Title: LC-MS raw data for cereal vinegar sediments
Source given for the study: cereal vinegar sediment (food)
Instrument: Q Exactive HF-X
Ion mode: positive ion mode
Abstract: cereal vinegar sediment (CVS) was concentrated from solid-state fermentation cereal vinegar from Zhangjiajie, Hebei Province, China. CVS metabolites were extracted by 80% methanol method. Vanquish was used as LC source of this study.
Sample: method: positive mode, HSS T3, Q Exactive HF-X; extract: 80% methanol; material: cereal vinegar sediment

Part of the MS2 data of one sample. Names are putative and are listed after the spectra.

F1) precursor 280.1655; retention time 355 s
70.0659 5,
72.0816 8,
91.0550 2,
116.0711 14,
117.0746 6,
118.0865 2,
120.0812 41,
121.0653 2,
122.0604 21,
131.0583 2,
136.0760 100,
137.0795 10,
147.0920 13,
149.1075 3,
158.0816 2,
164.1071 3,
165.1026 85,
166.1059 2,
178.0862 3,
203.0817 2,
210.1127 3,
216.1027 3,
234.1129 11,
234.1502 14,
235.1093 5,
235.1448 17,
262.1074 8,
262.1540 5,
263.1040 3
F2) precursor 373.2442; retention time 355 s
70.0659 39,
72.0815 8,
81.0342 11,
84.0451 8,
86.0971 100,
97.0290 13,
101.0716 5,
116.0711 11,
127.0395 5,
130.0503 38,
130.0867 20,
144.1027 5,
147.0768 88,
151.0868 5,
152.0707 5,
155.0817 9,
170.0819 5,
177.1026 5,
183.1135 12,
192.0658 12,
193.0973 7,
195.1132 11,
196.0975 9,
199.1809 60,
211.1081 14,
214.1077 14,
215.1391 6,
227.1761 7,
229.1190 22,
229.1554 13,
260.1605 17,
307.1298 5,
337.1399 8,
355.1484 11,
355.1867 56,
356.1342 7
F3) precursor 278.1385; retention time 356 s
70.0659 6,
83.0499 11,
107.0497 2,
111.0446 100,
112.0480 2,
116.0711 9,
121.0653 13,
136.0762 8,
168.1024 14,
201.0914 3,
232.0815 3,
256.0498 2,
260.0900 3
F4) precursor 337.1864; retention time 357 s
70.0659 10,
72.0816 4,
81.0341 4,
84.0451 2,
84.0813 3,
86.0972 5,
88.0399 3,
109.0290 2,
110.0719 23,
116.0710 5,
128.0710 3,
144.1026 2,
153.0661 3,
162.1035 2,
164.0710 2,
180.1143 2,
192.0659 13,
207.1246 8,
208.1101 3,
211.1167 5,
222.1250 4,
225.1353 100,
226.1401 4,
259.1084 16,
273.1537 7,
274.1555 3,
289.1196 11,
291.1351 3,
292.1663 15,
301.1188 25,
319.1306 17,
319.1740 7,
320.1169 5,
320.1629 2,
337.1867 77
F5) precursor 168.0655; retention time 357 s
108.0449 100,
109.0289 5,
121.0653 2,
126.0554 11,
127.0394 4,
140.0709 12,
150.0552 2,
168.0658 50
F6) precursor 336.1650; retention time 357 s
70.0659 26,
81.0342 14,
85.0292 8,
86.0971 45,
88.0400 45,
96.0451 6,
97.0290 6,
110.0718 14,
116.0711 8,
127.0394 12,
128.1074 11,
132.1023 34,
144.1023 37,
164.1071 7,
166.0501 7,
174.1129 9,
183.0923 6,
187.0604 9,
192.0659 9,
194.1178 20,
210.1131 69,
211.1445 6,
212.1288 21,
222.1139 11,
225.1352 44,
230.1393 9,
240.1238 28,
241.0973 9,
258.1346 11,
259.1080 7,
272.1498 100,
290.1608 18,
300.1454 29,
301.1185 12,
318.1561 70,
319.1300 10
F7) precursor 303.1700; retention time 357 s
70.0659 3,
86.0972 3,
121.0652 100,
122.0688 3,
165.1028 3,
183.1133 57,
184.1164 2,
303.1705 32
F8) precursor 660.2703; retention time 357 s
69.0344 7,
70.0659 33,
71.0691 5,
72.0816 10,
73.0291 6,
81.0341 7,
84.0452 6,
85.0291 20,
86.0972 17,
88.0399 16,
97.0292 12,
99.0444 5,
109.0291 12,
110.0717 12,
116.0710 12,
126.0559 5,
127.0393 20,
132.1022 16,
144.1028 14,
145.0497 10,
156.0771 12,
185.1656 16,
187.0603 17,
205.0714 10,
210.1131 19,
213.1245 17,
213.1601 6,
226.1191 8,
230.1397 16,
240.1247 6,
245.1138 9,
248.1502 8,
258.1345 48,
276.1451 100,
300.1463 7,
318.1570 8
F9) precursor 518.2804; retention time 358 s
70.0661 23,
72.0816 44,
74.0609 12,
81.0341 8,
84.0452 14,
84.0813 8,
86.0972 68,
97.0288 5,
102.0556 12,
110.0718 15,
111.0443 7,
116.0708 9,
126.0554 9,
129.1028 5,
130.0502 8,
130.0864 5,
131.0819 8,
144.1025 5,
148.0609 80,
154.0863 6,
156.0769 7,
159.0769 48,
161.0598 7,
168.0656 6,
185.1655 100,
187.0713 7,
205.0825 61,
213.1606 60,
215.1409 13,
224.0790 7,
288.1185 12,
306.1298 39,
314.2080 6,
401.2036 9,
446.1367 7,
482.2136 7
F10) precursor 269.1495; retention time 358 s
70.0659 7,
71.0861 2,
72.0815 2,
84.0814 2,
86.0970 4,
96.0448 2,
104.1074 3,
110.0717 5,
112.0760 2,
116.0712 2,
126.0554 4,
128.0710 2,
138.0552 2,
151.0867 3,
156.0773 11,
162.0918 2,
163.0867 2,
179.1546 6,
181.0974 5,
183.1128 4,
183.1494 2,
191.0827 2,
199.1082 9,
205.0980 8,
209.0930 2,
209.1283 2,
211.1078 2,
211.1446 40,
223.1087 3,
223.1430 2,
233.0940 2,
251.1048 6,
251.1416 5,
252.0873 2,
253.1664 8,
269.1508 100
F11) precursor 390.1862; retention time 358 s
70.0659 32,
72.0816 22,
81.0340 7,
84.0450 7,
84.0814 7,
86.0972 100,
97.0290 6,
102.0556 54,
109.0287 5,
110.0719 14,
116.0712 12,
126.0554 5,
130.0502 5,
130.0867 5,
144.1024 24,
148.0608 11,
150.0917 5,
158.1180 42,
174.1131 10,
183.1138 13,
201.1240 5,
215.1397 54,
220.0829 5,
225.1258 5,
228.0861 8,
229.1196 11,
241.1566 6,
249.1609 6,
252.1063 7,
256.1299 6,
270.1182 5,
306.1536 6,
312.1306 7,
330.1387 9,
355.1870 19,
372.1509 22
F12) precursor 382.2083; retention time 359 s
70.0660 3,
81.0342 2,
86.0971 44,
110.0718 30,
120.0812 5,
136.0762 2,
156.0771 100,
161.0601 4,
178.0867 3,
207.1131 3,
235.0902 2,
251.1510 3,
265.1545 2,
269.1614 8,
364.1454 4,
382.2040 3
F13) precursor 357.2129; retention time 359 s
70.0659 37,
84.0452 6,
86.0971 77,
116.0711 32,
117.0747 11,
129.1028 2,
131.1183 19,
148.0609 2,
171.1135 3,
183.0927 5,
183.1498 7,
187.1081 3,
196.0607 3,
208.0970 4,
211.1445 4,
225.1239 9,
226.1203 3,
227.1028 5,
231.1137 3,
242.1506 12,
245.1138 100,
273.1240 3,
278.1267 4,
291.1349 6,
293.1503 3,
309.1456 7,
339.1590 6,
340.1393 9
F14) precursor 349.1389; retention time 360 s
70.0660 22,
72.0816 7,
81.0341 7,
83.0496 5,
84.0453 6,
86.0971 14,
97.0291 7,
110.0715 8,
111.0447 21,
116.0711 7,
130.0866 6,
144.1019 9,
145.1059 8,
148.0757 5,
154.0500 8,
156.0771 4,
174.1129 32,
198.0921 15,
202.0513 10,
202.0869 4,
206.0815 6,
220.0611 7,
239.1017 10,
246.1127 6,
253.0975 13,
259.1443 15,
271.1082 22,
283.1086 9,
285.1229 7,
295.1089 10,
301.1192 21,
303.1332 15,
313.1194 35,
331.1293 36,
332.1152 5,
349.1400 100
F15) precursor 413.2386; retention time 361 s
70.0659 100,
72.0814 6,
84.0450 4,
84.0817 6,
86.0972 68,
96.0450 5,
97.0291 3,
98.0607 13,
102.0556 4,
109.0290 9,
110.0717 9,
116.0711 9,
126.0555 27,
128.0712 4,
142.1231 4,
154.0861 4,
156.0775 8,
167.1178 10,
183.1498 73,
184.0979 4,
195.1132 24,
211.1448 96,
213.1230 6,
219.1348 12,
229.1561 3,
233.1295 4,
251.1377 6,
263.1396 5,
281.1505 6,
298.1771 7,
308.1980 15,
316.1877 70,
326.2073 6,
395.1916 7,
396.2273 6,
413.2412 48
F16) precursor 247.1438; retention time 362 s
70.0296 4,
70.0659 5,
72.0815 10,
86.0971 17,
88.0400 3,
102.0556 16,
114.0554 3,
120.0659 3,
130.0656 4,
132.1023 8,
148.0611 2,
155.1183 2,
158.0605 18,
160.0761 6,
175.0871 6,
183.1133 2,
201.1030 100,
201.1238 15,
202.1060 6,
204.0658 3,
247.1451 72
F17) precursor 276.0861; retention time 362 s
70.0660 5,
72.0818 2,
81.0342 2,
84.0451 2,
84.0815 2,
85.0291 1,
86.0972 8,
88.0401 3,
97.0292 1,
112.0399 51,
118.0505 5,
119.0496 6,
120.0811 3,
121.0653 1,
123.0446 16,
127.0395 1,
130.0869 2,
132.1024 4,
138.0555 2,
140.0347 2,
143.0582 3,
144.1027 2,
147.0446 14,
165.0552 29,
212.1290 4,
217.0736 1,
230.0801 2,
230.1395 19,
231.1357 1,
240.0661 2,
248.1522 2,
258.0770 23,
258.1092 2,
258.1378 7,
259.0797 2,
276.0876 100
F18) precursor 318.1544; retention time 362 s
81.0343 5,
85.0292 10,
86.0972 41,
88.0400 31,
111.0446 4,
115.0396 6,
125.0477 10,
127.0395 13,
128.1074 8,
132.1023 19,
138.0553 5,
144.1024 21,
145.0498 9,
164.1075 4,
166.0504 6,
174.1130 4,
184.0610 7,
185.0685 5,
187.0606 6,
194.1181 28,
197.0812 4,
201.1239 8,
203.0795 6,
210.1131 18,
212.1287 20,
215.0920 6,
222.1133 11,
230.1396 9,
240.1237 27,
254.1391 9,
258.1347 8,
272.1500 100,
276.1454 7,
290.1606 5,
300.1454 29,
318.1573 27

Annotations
F1 (280.1655): C14H22N3O3+; most likely C14H21N3O3 as [M+H]+. No structure assigned.
Peak formulas, by exact mass: 70.0659: C4H8N+ | 72.0816: C4H10N+ | 116.0711: C5H10NO2+ | 120.0812: C8H10N+ | 122.0604: C7H8NO+ | 136.0760: C8H10NO+ | 147.0920: C9H11N2+ | 165.1026: C9H13N2O+ | 234.1129: C13H16NO3+ loss of CH6N2 | 235.1093: C12H15N2O3+ loss of C2H7N | 235.1448: C13H19N2O2+ loss of CH3NO
F2 (373.2442): C17H33N4O5+; most likely C17H32N4O5 as [M+H]+. No structure assigned.
Peak formulas, by exact mass: 70.0659: C4H8N+ | 72.0815: C4H10N+ | 81.0342: C5H5O+ | 84.0451: C4H6NO+ | 86.0971: C5H12N+ | 97.0290: C5H5O2+ | 101.0716: C4H9N2O+ | 116.0711: C5H10NO2+ | 127.0395: C6H7O3+ | 130.0503: C5H8NO3+ | 130.0867: C6H12NO2+ | 144.1027: C7H14NO2+ | 147.0768: C5H11N2O3+ | 151.0868: C8H11N2O+ | 152.0707: C8H10NO2+ | 155.0817: C7H11N2O2+ | 170.0819: C8H12NO3+ | 177.1026: C10H13N2O+ | 183.1135: C9H15N2O2+ | 192.0658: C10H10NO3+ | 193.0973: C10H13N2O2+ | 195.1132: C10H15N2O2+ | 196.0975: C10H14NO3+ | 199.1809: C11H23N2O+ | 211.1081: C10H15N2O3+ | 214.1077: C10H16NO4+ | 215.1391: C10H19N2O3+ | 227.1761: C12H23N2O2+ | 229.1190: C10H17N2O4+ | 229.1554: C11H21N2O3+
F3 (278.1385): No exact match. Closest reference: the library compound, O=C(O)C(Cc1ccc(O)cc1)NCc1ccc(CO)o1 ([M+H]+ 292.1179), shifted by -13.9793 (+H2 -O). 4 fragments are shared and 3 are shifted. Likely C15H19NO4, observed as [M+H]+. Treat the relationship as a lead only.
Peak formulas, by exact mass: 83.0499: C5H7O+ | 111.0446: C6H7O2+ | 136.0762: C8H10NO+ | 168.1024: C9H14NO2+
F4 (337.1864): Formula only (level 4): ion C16H25N4O4+; adduct uncertain.
Peak formulas, by exact mass: 70.0659: C4H8N+ | 86.0972: C5H12N+ | 110.0719: C5H8N3+ | 116.0710: C5H10NO2+ | 192.0659: C10H10NO3+ | 207.1246: C10H15N4O+ | 222.1250: C11H16N3O2+ | 225.1353: C10H17N4O2+ | 259.1084: C14H15N2O3+ loss of C2H10N2O | 292.1663: C15H22N3O3+ loss of CH3NO | 337.1867: C16H25N4O4+ precursor
F5 (168.0655): Composition C8H10NO3+; not identified further.
Peak formulas, by exact mass: 108.0449: C6H6NO+ loss of C2H4O2 | 109.0289: C6H5O2+ loss of C2H5NO | 126.0554: C6H8NO2+ loss of C2H2O | 127.0394: C6H7O3+ loss of C2H3N | 140.0709: C7H10NO2+ loss of CO | 168.0658: C8H10NO3+ precursor
F6 (336.1650): C14H26NO8+; most likely C14H25NO8 as [M+H]+. No structure assigned.
Peak formulas, by exact mass: 70.0659: C4H8N+ | 81.0342: C5H5O+ | 85.0292: C4H5O2+ | 86.0971: C5H12N+ | 88.0400: C3H6NO2+ | 96.0451: C5H6NO+ | 97.0290: C5H5O2+ | 116.0711: C5H10NO2+ | 127.0394: C6H7O3+ | 128.1074: C7H14NO+ | 132.1023: C6H14NO2+ | 144.1023: C7H14NO2+ | 164.1071: C10H14NO+ | 166.0501: C8H8NO3+ | 174.1129: C8H16NO3+ | 187.0604: C8H11O5+ | 194.1178: C11H16NO2+ | 210.1131: C11H16NO3+ | 212.1288: C11H18NO3+ | 222.1139: C12H16NO3+ | 225.1352: C9H21O6+ | 230.1393: C11H20NO4+ | 240.1238: C12H18NO4+ loss of C2H8O4 | 258.1346: C12H20NO5+ loss of C2H6O3 | 272.1498: C13H22NO5+ loss of CH2O2 + H2O | 290.1608: C13H24NO6+ loss of CH2O2 | 300.1454: C14H22NO6+ loss of 2 H2O | 318.1561: C14H24NO7+ loss of H2O
F7 (303.1700): C17H23N2O3+; most likely C17H22N2O3 as [M+H]+. No structure assigned.
Peak formulas, by exact mass: 121.0652: C8H9O+ | 183.1133: C9H15N2O2+ | 303.1705: C17H23N2O3+ precursor
F8 (660.2703): C26H46NO18+; most likely C26H45NO18 as [M+H]+. No structure assigned.
Peak formulas, by exact mass: 69.0344: C4H5O+ | 70.0659: C4H8N+ | 72.0816: C4H10N+ | 73.0291: C3H5O2+ | 81.0341: C5H5O+ | 84.0452: C4H6NO+ | 85.0291: C4H5O2+ | 86.0972: C5H12N+ | 88.0399: C3H6NO2+ | 97.0292: C5H5O2+ | 99.0444: C5H7O2+ | 109.0291: C6H5O2+ | 116.0710: C5H10NO2+ | 126.0559: C6H8NO2+ | 127.0393: C6H7O3+ | 132.1022: C6H14NO2+ | 144.1028: C7H14NO2+ | 145.0497: C6H9O4+ | 187.0603: C8H11O5+ | 205.0714: C8H13O6+ | 210.1131: C11H16NO3+ | 230.1397: C11H20NO4+ | 240.1247: C12H18NO4+ | 248.1502: C11H22NO5+ | 258.1345: C12H20NO5+ | 276.1451: C12H22NO6+ | 300.1463: C14H22NO6+ | 318.1570: C14H24NO7+
F9 (518.2804): C22H40N5O9+; most likely C22H39N5O9 as [M+H]+. No structure assigned. Likely class: Polypeptides.
Peak formulas, by exact mass: 70.0661: C4H8N+ | 72.0816: C4H10N+ | 74.0609: C3H8NO+ | 81.0341: C5H5O+ | 84.0452: C4H6NO+ | 84.0813: C5H10N+ | 86.0972: C5H12N+ | 97.0288: C5H5O2+ | 102.0556: C4H8NO2+ | 110.0718: C5H8N3+ | 111.0443: C6H7O2+ | 116.0708: C5H10NO2+ | 126.0554: C6H8NO2+ | 129.1028: C6H13N2O+ | 130.0502: C5H8NO3+ | 130.0864: C6H12NO2+ | 131.0819: C5H11N2O2+ | 144.1025: C7H14NO2+ | 148.0609: C5H10NO4+ | 154.0863: C8H12NO2+ | 156.0769: C6H10N3O2+ | 159.0769: C6H11N2O3+ | 161.0598: C10H9O2+ | 168.0656: C8H10NO3+ | 185.1655: C10H21N2O+ | 187.0713: C7H11N2O4+ | 205.0825: C7H13N2O5+ | 213.1606: C11H21N2O2+ | 215.1409: C10H19N2O3+ | 224.0790: C8H10N5O3+ | 306.1298: C11H20N3O7+ | 314.2080: C15H28N3O4+ | 401.2036: C17H29N4O7+
F10 (269.1495): Best ion formula, uncertain: C13H21N2O4+.
Peak formulas, by exact mass: 70.0659: C4H8N+ | 72.0815: C4H10N+ | 84.0814: C5H10N+ | 86.0970: C5H12N+ | 96.0448: C5H6NO+ | 104.1074: C5H14NO+ | 112.0760: C6H10NO+ | 116.0712: C5H10NO2+ | 126.0554: C6H8NO2+ | 128.0710: C6H10NO2+ | 138.0552: C7H8NO2+ | 151.0867: C8H11N2O+ | 162.0918: C10H12NO+ | 179.1546: C11H19N2+ loss of C2H2O4 | 181.0974: C9H13N2O2+ loss of C4H8O2 | 183.1128: C9H15N2O2+ loss of C4H6O2 | 183.1494: C10H19N2O+ loss of C3H2O3 | 191.0827: C10H11N2O2+ loss of C3H10O2 | 199.1082: C9H15N2O3+ loss of C4H6O | 205.0980: C11H13N2O2+ loss of C2H8O2 | 209.0930: C10H13N2O3+ loss of C3H8O | 211.1078: C10H15N2O3+ loss of C3H6O | 211.1446: C11H19N2O2+ loss of C2H2O2 | 223.1087: C11H15N2O3+ loss of C2H6O | 269.1508: C13H21N2O4+ precursor
F11 (390.1862): C16H28N3O8+; most likely C16H27N3O8 as [M+H]+. No structure assigned.
Peak formulas, by exact mass: 70.0659: C4H8N+ | 72.0816: C4H10N+ | 81.0340: C5H5O+ | 84.0450: C4H6NO+ | 84.0814: C5H10N+ | 86.0972: C5H12N+ | 97.0290: C5H5O2+ | 102.0556: C4H8NO2+ | 109.0287: C6H5O2+ | 110.0719: C5H8N3+ | 116.0712: C5H10NO2+ | 126.0554: C6H8NO2+ | 130.0502: C5H8NO3+ | 130.0867: C6H12NO2+ | 144.1024: C7H14NO2+ | 148.0608: C5H10NO4+ | 150.0917: C9H12NO+ | 158.1180: C8H16NO2+ | 174.1131: C8H16NO3+ | 183.1138: C9H15N2O2+ | 201.1240: C9H17N2O3+ | 215.1397: C10H19N2O3+ | 220.0829: C8H14NO6+ | 229.1196: C10H17N2O4+ | 241.1566: C12H21N2O3+ | 249.1609: C14H21N2O2+ | 256.1299: C11H18N3O4+
F12 (382.2083): C17H28N5O5+; most likely C17H27N5O5 as [M+H]+. No structure assigned.
Peak formulas, by exact mass: 86.0971: C5H12N+ | 110.0718: C5H8N3+ | 120.0812: C8H10N+ | 156.0771: C6H10N3O2+ | 269.1614: C12H21N4O3+
F13 (357.2129): C16H29N4O5+; most likely C16H28N4O5 as [M+H]+. No structure assigned.
Peak formulas, by exact mass: 70.0659: C4H8N+ | 84.0452: C4H6NO+ | 86.0971: C5H12N+ | 116.0711: C5H10NO2+ | 131.1183: C6H15N2O+ | 183.0927: C12H11N2+ | 183.1498: C10H19N2O+ | 211.1445: C11H19N2O2+ | 225.1239: C11H17N2O3+ | 227.1028: C10H15N2O4+ | 242.1506: C11H20N3O3+ | 245.1138: C10H17N2O5+
F14 (349.1389): Composition C17H21N2O6+; not identified further.
Peak formulas, by exact mass: 70.0660: C4H8N+ | 72.0816: C4H10N+ | 81.0341: C5H5O+ | 83.0496: C5H7O+ | 84.0453: C4H6NO+ | 86.0971: C5H12N+ | 97.0291: C5H5O2+ | 111.0447: C6H7O2+ | 116.0711: C5H10NO2+ | 130.0866: C6H12NO2+ | 144.1019: C7H14NO2+ | 148.0757: C9H10NO+ | 154.0500: C7H8NO3+ | 174.1129: C8H16NO3+ | 198.0921: C13H12NO+ | 202.0513: C11H8NO3+ | 202.0869: C12H12NO2+ | 206.0815: C11H12NO3+ | 220.0611: C11H10NO4+ | 246.1127: C14H16NO3+ | 253.0975: C15H13N2O2+ loss of C2H8O4 | 271.1082: C15H15N2O3+ loss of C2H6O3 | 283.1086: C16H15N2O3+ loss of CH6O3 | 285.1229: C13H19NO6+• | 295.1089: C17H15N2O3+ loss of 3 H2O | 301.1192: C16H17N2O4+ loss of CH4O2 | 313.1194: C17H17N2O4+ loss of 2 H2O | 331.1293: C17H19N2O5+ loss of H2O | 332.1152: C17H18NO6+ loss of NH3 | 349.1400: C17H21N2O6+ precursor
F15 (413.2386): C19H33N4O6+; most likely C19H32N4O6 as [M+H]+. No structure assigned. Likely class: Polypeptides.
Peak formulas, by exact mass: 70.0659: C4H8N+ | 72.0814: C4H10N+ | 84.0817: C5H10N+ | 86.0972: C5H12N+ | 96.0450: C5H6NO+ | 98.0607: C5H8NO+ | 102.0556: C4H8NO2+ | 109.0290: C6H5O2+ | 110.0717: C5H8N3+ | 116.0711: C5H10NO2+ | 126.0555: C6H8NO2+ | 128.0712: C6H10NO2+ | 156.0775: C6H10N3O2+ | 167.1178: C9H15N2O+ | 183.1498: C10H19N2O+ | 195.1132: C10H15N2O2+ | 211.1448: C11H19N2O2+ | 219.1348: C9H19N2O4+ | 233.1295: C13H17N2O2+ | 263.1396: C14H19N2O3+ | 281.1505: C14H21N2O4+ | 298.1771: C14H24N3O4+ | 308.1980: C16H26N3O3+ | 316.1877: C14H26N3O5+ loss of C5H7NO | 413.2412: C19H33N4O6+ precursor
F16 (247.1438): Best ion formula, uncertain: C14H19N2O2+.
Peak formulas, by exact mass: 70.0659: C4H8N+ | 72.0815: C4H10N+ | 86.0971: C5H12N+ | 102.0556: C4H8NO2+ | 130.0656: C9H8N+ | 132.1023: C6H14NO2+ | 158.0605: C10H8NO+ loss of C4H11NO | 160.0761: C10H10NO+ loss of C4H9NO | 175.0871: C10H11N2O+ loss of C4H8O | 201.1030: C12H13N2O+ loss of C2H6O | 247.1451: C14H19N2O2+ precursor
F17 (276.0861): Composition C14H14NO5+; not identified further.
Peak formulas, by exact mass: 70.0660: C4H8N+ | 88.0401: C3H6NO2+ | 112.0399: C5H6NO2+ | 118.0505: C4H8NO3+ | 119.0496: C8H7O+ | 120.0811: C8H10N+ | 123.0446: C7H7O2+ | 147.0446: C9H7O2+ | 165.0552: C9H9O3+ | 258.0770: C14H12NO4+ loss of H2O | 276.0876: C14H14NO5+ precursor
F18 (318.1544): Composition C14H24NO7+; not identified further. Likely class: Carboxylic acids and derivatives.
Peak formulas, by exact mass: 81.0343: C5H5O+ | 85.0292: C4H5O2+ | 86.0972: C5H12N+ | 88.0400: C3H6NO2+ | 111.0446: C6H7O2+ | 115.0396: C5H7O3+ | 127.0395: C6H7O3+ | 128.1074: C7H14NO+ | 132.1023: C6H14NO2+ | 138.0553: C7H8NO2+ | 144.1024: C7H14NO2+ | 145.0498: C6H9O4+ | 164.1075: C10H14NO+ | 166.0504: C8H8NO3+ | 174.1130: C8H16NO3+ | 184.0610: C8H10NO4+ | 187.0606: C8H11O5+ | 194.1181: C11H16NO2+ | 197.0812: C10H13O4+ | 210.1131: C11H16NO3+ | 212.1287: C11H18NO3+ | 215.0920: C10H15O5+ | 222.1133: C12H16NO3+ loss of C2H8O4 | 230.1396: C11H20NO4+ loss of C3H4O3 | 240.1237: C12H18NO4+ loss of C2H6O3 | 254.1391: C13H20NO4+ loss of CH2O2 + H2O | 258.1347: C12H20NO5+ loss of C2H4O2 | 272.1500: C13H22NO5+ loss of CH2O2 | 276.1454: C12H22NO6+ loss of C2H2O | 290.1606: C13H24NO6+ loss of CO | 300.1454: C14H22NO6+ loss of H2O | 318.1573: C14H24NO7+ precursor
